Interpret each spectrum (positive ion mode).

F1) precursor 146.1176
75.091=9;84.044=55 <C4H6NO+ (C3H10O lost)>;84.080=38 <C5H10N+ (C2H6O2 lost)>;86.060=21 <C4H8NO+ (C3H8O lost)>;86.097=50 <C5H12N+ (C2H4O2 lost)>;87.042=10;100.076=30 <C5H10NO+ (C2H6O lost)>;100.112=271 <C6H14N+ (CH2O2 lost)>;101.112=16;102.032=12;102.054=51 <C4H8NO2+ (C3H8 lost)>;118.087=11;128.015=20;128.069=11;128.107=147 <C7H14NO+ (H2O lost)>;129.106=9;129.139=10;130.050=66;130.085=52;137.024=10;137.051=10;146.118=999 <C7H16NO2+ precursor>
What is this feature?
Ion formula C7H16NO2+; adduct and structure open. Estimated probability 1.00. Retention 0.3 min.

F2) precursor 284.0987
84.081=135 <C5H10N+>;85.101=80;110.032=150;115.039=75 <C5H7O3+>;121.082=88;132.103=80;133.050=112;135.028=95 <C4H7O5+>;150.058=105;152.056=999 <C5H6N5O+>;153.045=245;154.044=95;177.056=84;182.079=114 <C7H10N4O2+•>;189.096=75;201.084=73;228.132=77;240.100=86;246.085=110;264.095=140;282.100=228;284.101=161 <C10H14N5O5+ precursor>
What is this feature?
Ion formula C10H14N5O5+; adduct and structure open. Estimated probability 0.99. Retention 0.5 min.
Chance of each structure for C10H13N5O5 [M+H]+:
- Guanosine, Nc1nc2c(ncn2C2OC(CO)C(O)C2O)c(=O)[nH]1 (34%)
- Nc1nc2c(ncn2CC2OC(O)C(O)C2O)c(=O)[nH]1 (10%)
- Crotonoside, Nc1nc(O)nc2c1ncn2C1OC(CO)C(O)C1O (7%)
- 7-beta-Ribofuranosylguanine, Nc1nc2ncn(C3OC(CO)C(O)C3O)c2c(=O)[nH]1 (4%)
- something else (45%)

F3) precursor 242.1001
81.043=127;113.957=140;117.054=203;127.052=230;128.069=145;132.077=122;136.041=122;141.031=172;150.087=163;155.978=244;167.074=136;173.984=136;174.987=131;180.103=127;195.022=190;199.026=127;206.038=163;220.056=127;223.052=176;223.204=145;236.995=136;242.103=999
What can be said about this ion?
Unassigned. Retention 1.1 min.

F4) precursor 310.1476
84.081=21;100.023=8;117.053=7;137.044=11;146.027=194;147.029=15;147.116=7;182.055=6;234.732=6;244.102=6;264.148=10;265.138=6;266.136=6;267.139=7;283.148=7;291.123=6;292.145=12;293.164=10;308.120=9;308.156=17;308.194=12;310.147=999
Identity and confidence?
Not annotated. Retention 2.1 min.

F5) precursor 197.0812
84.005=58;91.051=54;105.070=56 <C8H9+ (C2H4O4 lost)>;114.066=41;115.073=46;119.049=43 <C8H7O+ (C2H6O3 lost)>;123.044=162 <C7H7O2+ (C3H6O2 lost)>;132.079=65;137.067=48;139.072=43;149.058=106;150.026=52;150.055=76;151.076=80;155.982=48;164.121=48;166.087=50;179.071=999 <C10H11O3+ (H2O lost)>;188.116=72;195.062=48;195.104=41;197.078=227
Which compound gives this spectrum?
Likely formula C10H12O4 ([M+H]+, ion C10H13O4+). Estimated probability 0.91. Retention 2.2 min.

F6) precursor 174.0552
115.058=25;124.077=21;127.079=22;128.050=149 <C9H6N+ (CH2O2 lost)>;129.057=26;130.064=24;132.044=101 <C8H6NO+ (C2H2O lost)>;132.102=35;143.056=24;146.059=999 <C9H8NO+ (CO lost)>;147.064=109;152.061=30;164.073=33;174.057=84 <C10H8NO2+ precursor>
Annotation?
Ion formula C10H8NO2+; adduct and structure open. Estimated probability 1.00. Retention 2.4 min.
Chance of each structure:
- (2-oxo-2,3-dihydro-1H-indol-3-yl)acetic acid, O=C(O)CC1C(O)=Nc2ccccc21 as [M+H-H2O]+ (26%)
- N-Phenylmaleimide, O=C1C=CC(=O)N1c1ccccc1 as [M+H]+ (4%)
- something else (70%)

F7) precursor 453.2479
85.064=93 <C5H9O+>;119.085=36;131.087=92;145.097=23;149.097=179 <C10H13O+>;155.074=22;163.113=73;165.091=52 <C10H13O2+>;167.107=111 <C10H15O2+>;183.064=23;191.107=126 <C12H15O2+>;197.118=27;209.117=404 <C12H17O3+>;210.119=63;211.121=24;225.110=100;227.127=999 <C12H19O4+>;228.135=99;249.111=55 <C14H17O4+>;324.110=28;451.227=50;451.269=38
Which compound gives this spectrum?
Ion formula C24H37O8+; adduct and structure open. Estimated probability 0.95. Retention 2.5 min.

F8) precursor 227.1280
85.064=395 <C5H9O+>;107.085=35;111.044=26 <C6H7O2+>;119.085=25 <C9H11+>;121.064=29;121.101=39;125.060=20 <C7H9O2+>;131.085=180 <C10H11+ (C2H8O4 lost)>;132.089=20;145.101=94 <C11H13+ (CH6O4 lost)>;149.096=289 <C10H13O+ (C2H6O3 lost)>;155.071=27;163.113=123 <C11H15O+ (CH2O2 + H2O lost)>;165.091=43 <C10H13O2+ (C2H6O2 lost)>;167.106=186 <C10H15O2+ (C2H4O2 lost)>;168.111=20;191.106=443 <C12H15O2+ (2 H2O lost)>;192.110=47;197.117=44;209.117=800 <C12H17O3+ (H2O lost)>;210.121=90;227.127=999 <C12H19O4+ precursor>
Annotation?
C12H18O4, [M+H]+: 12-hydroxyjasmonic acid or an isomer (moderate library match). O=C(O)CC1CCC(=O)C1CC=CCCO. Belongs to Lipids and lipid-like molecules / Fatty Acyls. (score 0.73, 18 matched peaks). Retention 2.5 min.

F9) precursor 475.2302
86.095=44;121.098=41;130.089=38;171.076=39;180.111=36;211.128=38;227.132=50;229.155=44 <C14H22NaO+>;231.170=113;237.078=51;245.139=36;249.109=999 <C12H18NaO4+>;250.112=81;261.123=38;330.138=35;331.130=62;335.178=36;351.090=36;420.246=35;455.177=41;472.195=39;473.216=104
What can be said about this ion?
Ion formula C24H36NaO8+; adduct and structure open. Estimated probability 0.93. Retention 2.5 min.

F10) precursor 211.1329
91.055=109 <C7H7+>;93.072=51;123.044=50 <C7H7O2+ (C5H12O lost)>;131.086=117 <C10H11+ (C2H8O3 lost)>;133.099=397;134.108=63;147.079=49;147.117=141 <C11H15+ (CH2O2 + H2O lost)>;148.119=65;149.133=63 <C11H17+ (CH2O3 lost)>;151.111=261 <C10H15O+ (C2H4O2 lost)>;155.072=48;165.125=79;166.125=63;167.117=57;169.085=52 <C9H13O3+ (C3H6 lost)>;175.111=248 <C12H15O+ (2 H2O lost)>;182.096=43;193.084=92;193.123=897 <C12H17O2+ (H2O lost)>;194.124=168;211.132=999 <C12H19O3+ precursor>
Which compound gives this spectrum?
Ion formula C12H19O3+; adduct and structure open. Estimated probability 1.00. Retention 2.6 min.

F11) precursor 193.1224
81.068=118;91.052=64;103.070=62;105.071=72;118.996=103;131.085=124 <C10H11+ (C2H6O2 lost)>;132.915=74;133.067=118;133.102=813 <C10H13+ (C2H4O2 lost)>;134.105=91;146.064=101;147.077=93;147.117=120 <C11H15+ (CH2O2 lost)>;166.056=97;167.949=64;169.115=68;174.055=89;175.112=126 <C12H15O+ (H2O lost)>;176.045=68;181.039=70;187.018=95;193.123=999 <C12H17O2+ precursor>
What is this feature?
Ion formula C12H17O2+; adduct and structure open. Estimated probability 1.00. Retention 2.6 min.
Chance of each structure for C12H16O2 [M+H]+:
- Dimethylbenzylcarbinyl acetate, CC(=O)OC(C)(C)Cc1ccccc1 (13%)
- CC(=O)OC1CC2CC1C1CC=CC21 (13%)
- something else (74%)

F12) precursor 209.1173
81.069=81;107.085=121 <C8H11+>;121.063=202;121.109=56;125.065=69;131.086=423 <C10H11+ (C2H6O3 lost)>;133.104=69;141.058=52;145.101=150 <C11H13+ (CH2O2 + H2O lost)>;148.085=52;149.097=137;156.080=65;167.106=84 <C10H15O2+ (C2H2O lost)>;173.096=75 <C12H13O+ (2 H2O lost)>;177.069=56;179.106=52 <C11H15O2+ (CH2O lost)>;182.075=55;191.106=388 <C12H15O2+ (H2O lost)>;193.086=58 <C11H13O3+ (CH4 lost)>;193.129=58;198.052=56;209.117=999 <C12H17O3+ precursor>
Which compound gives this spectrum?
Ion formula C12H17O3+; adduct and structure open. Estimated probability 0.99. Retention 2.7 min.
Chance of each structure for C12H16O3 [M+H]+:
- Oudenone, CCCC1CCC(=C2C(=O)CCC2=O)O1 (19%)
- something else (81%)

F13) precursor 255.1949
81.068=103;84.078=100;95.086=84 <C7H11+>;97.101=177 <C7H13+>;101.097=96;112.104=84;121.104=129;129.069=138 <C10H9+>;139.111=167 <C9H15O+>;155.109=103;156.071=116;157.098=87;157.121=308;172.080=103;196.143=103;208.111=109;209.060=87;209.087=90;233.122=100;237.185=999 <C15H25O2+ (H2O lost)>;238.178=116;247.055=106
Annotation?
Ion formula C15H27O3+; adduct and structure open. Estimated probability 0.96. Retention 3.1 min.

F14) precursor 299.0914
107.049=999 <C7H7O+>;115.054=65 <C9H7+>;123.045=109 <C7H7O2+>;141.076=70;143.086=107 <C11H11+>;145.064=63 <C10H9O+>;149.100=83;161.060=76 <C10H9O2+>;170.119=85;177.096=63;183.076=63;193.048=58;205.126=73;235.069=77;239.067=107;253.083=338;254.097=120;279.168=61;281.081=207 <C17H13O4+ (H2O lost)>;282.185=62;297.171=167;299.092=548 <C17H15O5+ precursor>
Which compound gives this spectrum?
Ion formula C17H15O5+; adduct and structure open. Estimated probability 1.00. Retention 3.4 min.

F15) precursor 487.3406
119.084=154;121.100=93;145.102=157 <C11H13+>;157.101=151 <C12H13+>;159.114=102;171.119=148;173.133=184 <C13H17+>;175.147=155 <C13H19+>;185.134=150;187.149=148;199.149=133;201.163=116 <C15H21+>;221.154=317 <C14H21O2+>;423.324=137 <C29H43O2+ (CH2O2 + H2O lost)>;433.307=125;439.317=97;441.336=99 <C29H45O3+ (CH2O2 lost)>;451.320=483 <C30H43O3+ (2 H2O lost)>;452.320=109;469.331=999 <C30H45O4+ (H2O lost)>;470.332=355;487.341=603 <C30H47O5+ precursor>
What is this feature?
Ion formula C30H47O5+; adduct and structure open. Estimated probability 1.00. Retention 4.9 min.

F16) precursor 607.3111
148.073=219;166.086=999 <C9H12NO2+>;168.102=125 <C9H14NO2+>;273.157=228;291.169=521;292.170=109;293.186=150 <C16H25N2O3+>;299.138=268 <C17H19N2O3+>;346.199=128;348.210=137;357.143=148 <C19H21N2O5+>;357.185=116 <C25H25O2+>;411.234=111;452.220=342 <C30H30NO3+>;464.214=155;480.215=575 <C28H32O7+•>;481.214=234;587.286=255;588.307=123;589.304=389;604.373=164;607.306=457 <C33H43N4O7+ precursor>
Best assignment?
Likely formula C33H42N4O7 ([M+H]+, ion C33H43N4O7+). Class: Tetrapyrroles and derivatives. Estimated probability 0.93. Retention 4.9 min.

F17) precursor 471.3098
95.086=103 <C7H11+>;121.102=127 <C9H13+>;133.101=121 <C10H13+>;145.101=170 <C11H13+>;147.116=129 <C11H15+>;159.117=115 <C12H15+>;163.148=195 <C12H19+>;173.133=187 <C13H17+>;175.148=163 <C13H19+>;187.147=268 <C14H19+>;207.174=100 <C14H23O+>;233.152=97;259.170=114 <C17H23O2+>;379.298=107;389.282=117;407.294=404 <C28H39O2+ (CH2O2 + H2O lost)>;425.304=999 <C28H41O3+ (CH2O2 lost)>;426.309=234;441.298=422 <C28H41O4+ (CH2O lost)>;453.300=849 <C29H41O4+ (H2O lost)>;454.301=185;471.309=746 <C29H43O5+ precursor>
What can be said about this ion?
Likely formula C29H42O5 ([M+H]+, ion C29H43O5+). Estimated probability 0.91. Retention 5.1 min.

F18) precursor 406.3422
81.070=11;95.061=13 <C5H7N2+>;162.138=12;167.035=12;282.104=13;319.317=10;320.243=10;331.313=22;333.326=314 <C22H41N2+ (C2H3NO2 lost)>;334.327=50;337.255=9;343.297=10;345.326=18 <C23H41N2+ (CH3NO2 lost)>;357.279=19;360.267=14;360.337=186 <C23H42N3+ (CH2O2 lost)>;361.342=35;362.354=73 <C23H44N3+ (CO2 lost)>;363.354=20;371.317=17;394.224=11;406.343=999 <C24H44N3O2+ precursor>
Annotation?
Likely formula C24H43N3O2 ([M+H]+, ion C24H44N3O2+). Class: Carboxylic acids and derivatives. Estimated probability 0.95. Retention 6.9 min.

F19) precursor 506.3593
86.096=44 <C5H12N+>;104.107=204 <C5H14NO+>;125.001=110;155.008=31;166.065=32 <C12H8N+>;181.025=83 <C5H10O5P+>;184.074=500 <C5H15NO4P+>;194.996=27;223.174=29;339.289=193 <C21H39O3+>;363.297=27;365.306=68 <C23H41O3+>;366.312=36 <C19H45NO3P+>;419.257=28 <C21H40O6P+ (C5H13N lost)>;432.691=28;452.278=33;452.785=27;465.817=29;473.335=34;492.358=30;503.328=29;506.359=999 <C26H53NO6P+ precursor>
What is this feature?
Likely formula C26H52NO6P ([M+H]+, ion C26H53NO6P+). Class: Glycerophospholipids. Estimated probability 0.90. Retention 8.0 min.

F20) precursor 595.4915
81.069=137 <C6H9+>;95.084=174;109.101=107 <C8H13+>;121.098=102;123.117=116 <C9H15+>;133.101=82 <C10H13+>;137.134=127;161.134=148;163.148=79 <C12H19+>;175.148=81 <C13H19+>;261.220=327;262.228=116;263.237=82 <C18H31O+>;279.232=999 <C18H31O2+>;280.238=303;281.249=114;297.243=406 <C18H33O3+>;298.243=75;299.258=287 <C18H35O3+>;593.260=104;593.420=109;593.471=253
What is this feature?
Ion formula C36H67O6+; adduct and structure open. Estimated probability 0.93. Retention 10.7 min.

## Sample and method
Organism: Mus musculus
Acquired on: maXis
Health: no IgA
Material: feces
Method: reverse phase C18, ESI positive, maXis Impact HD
Extract: ethanol-water (9:1)
Treatment: normal chow diet
Time: 4 months
Antibiotics: none
Strain: FVB
Study: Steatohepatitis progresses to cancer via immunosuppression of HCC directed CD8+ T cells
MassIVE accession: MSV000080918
